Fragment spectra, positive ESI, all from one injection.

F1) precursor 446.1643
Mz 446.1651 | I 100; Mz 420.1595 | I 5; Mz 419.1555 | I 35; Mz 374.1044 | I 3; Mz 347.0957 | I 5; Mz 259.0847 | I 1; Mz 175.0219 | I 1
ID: C17H29NNaO11+; most likely C17H29NO11 as [M+Na]+. No structure assigned. Likely class: Organooxygen compounds. Eluted at 1.7 min.
Possible structures for C17H29NO11 [M+Na]+ (probability): Neolinustatin, CCC(C)(C#N)OC1OC(COC2OC(CO)C(O)C(O)C2O)C(O)C(O)C1O, p=36%; CCC(C)(C#N)OC1OC(C(O)C2OC(CO)C(O)C(O)C2O)C(O)C(O)C1O, p=7%; not listed, p=57%

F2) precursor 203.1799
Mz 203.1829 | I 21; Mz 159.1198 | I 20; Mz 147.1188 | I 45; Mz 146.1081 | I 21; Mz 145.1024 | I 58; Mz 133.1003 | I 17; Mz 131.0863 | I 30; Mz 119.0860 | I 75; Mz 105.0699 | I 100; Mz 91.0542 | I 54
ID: Composition C15H23+; not identified further. Eluted at 2.8 min.
Possible structures for C15H22 [M+H]+ (probability): Calamenene, Cc1ccc2c(c1)C(C(C)C)CCC2C, p=14%; alpha-curcumene, CC(C)=CCCC(C)c1ccc(C)cc1, p=12%; CC1CC=CC2=CCC3C(C3(C)C)C21C, p=4%; not listed, p=70%

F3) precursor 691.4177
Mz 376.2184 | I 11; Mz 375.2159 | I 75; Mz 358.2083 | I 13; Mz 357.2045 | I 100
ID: Composition C40H60NaO8+; not identified further. Eluted at 3.5 min.

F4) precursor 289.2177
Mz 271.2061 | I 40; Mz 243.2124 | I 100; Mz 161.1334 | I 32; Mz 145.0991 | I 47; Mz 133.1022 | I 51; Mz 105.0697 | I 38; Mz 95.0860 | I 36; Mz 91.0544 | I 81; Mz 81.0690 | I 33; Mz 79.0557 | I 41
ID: Composition C19H29O2+; not identified further. Eluted at 3.5 min.

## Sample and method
Instrument: Maxis II HD Bruker q-TOF
Preparation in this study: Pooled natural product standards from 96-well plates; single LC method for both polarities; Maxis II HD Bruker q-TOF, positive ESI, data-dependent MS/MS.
Run type: standard
Data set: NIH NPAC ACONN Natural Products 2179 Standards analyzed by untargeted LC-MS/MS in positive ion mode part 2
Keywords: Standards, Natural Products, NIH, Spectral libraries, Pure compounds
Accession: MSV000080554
